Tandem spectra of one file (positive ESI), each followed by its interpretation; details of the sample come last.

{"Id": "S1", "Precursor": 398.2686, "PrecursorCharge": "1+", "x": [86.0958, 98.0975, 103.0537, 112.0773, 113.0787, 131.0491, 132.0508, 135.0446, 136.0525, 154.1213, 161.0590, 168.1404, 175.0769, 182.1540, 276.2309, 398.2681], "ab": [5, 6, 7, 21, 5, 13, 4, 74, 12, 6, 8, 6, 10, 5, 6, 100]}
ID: Ion formula C25H36NO3+; adduct and structure open. It comes off at 8.4 min.
Assigned peaks: m/z 398.2681 C25H36NO3+ (precursor); m/z 276.2309 C18H30NO+; m/z 182.1540 C11H20NO+; m/z 161.0590 C10H9O2+; m/z 136.0525 C8H8O2+•; m/z 135.0446 C8H7O2+; m/z 131.0491 C9H7O+; m/z 103.0537 C8H7+; m/z 86.0958 C5H12N+

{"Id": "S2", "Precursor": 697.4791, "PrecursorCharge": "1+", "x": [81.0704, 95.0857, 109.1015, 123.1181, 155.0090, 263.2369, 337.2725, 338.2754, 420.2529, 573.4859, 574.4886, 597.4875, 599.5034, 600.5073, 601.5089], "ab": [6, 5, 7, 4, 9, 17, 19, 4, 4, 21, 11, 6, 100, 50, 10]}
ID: Likely formula C39H69O8P ([M+H]+, ion C39H70O8P+). It comes off at 8.5 min.
Assigned peaks: m/z 599.5034 C39H67O4+; m/z 597.4875 C39H65O4+; m/z 573.4859 C37H65O4+; m/z 337.2725 C21H37O3+; m/z 263.2369 C18H31O+; m/z 109.1015 C8H13+; m/z 95.0857 C7H11+; m/z 81.0704 C6H9+

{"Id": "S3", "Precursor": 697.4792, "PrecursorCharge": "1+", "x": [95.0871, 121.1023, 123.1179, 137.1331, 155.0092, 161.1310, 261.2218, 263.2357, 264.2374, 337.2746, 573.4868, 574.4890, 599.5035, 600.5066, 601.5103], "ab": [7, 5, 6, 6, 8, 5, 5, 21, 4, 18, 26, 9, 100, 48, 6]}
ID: Likely formula C39H69O8P ([M+H]+, ion C39H70O8P+). Likely class: Glycerophospholipids. It comes off at 8.5 min.
Assigned peaks: m/z 599.5035 C39H67O4+; m/z 573.4868 C37H65O4+; m/z 337.2746 C21H37O3+; m/z 263.2357 C18H31O+; m/z 261.2218 C18H29O+; m/z 137.1331 C10H17+

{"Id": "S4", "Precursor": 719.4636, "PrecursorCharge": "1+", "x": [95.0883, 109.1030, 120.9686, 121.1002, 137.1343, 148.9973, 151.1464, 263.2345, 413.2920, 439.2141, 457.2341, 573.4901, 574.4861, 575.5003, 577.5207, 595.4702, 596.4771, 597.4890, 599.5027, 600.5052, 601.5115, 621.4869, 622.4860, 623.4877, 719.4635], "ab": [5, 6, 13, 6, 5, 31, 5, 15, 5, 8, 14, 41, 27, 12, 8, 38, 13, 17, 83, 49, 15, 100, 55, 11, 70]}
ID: Likely formula C39H69O8P ([M+Na]+, ion C39H69NaO8P+). It comes off at 8.6 min.
Assigned peaks: m/z 719.4635 C39H69NaO8P+ (precursor); m/z 621.4869 C39H66NaO4+; m/z 599.5027 C37H68NaO4+; m/z 596.4771 C37H65NaO4+•; m/z 595.4702 C37H64NaO4+; m/z 577.5207 C37H69O4+; m/z 573.4901 C37H65O4+; m/z 263.2345 C16H32NaO+; m/z 148.9973 C2H7NaO4P+; m/z 121.1002 C9H13+; m/z 120.9686 C2H2O4P+

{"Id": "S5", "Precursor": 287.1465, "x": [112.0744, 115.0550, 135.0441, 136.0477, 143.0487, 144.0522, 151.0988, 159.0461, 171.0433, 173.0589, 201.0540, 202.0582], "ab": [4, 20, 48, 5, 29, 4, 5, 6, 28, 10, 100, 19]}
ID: Unassigned. It comes off at 8.7 min.

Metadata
Source given for the study: food metagenome
Mass spectrometer: maXis
Method: dilution 5x
Extract: ethanol
Dataset: GFOP - Food - Plate16 fruit/veg
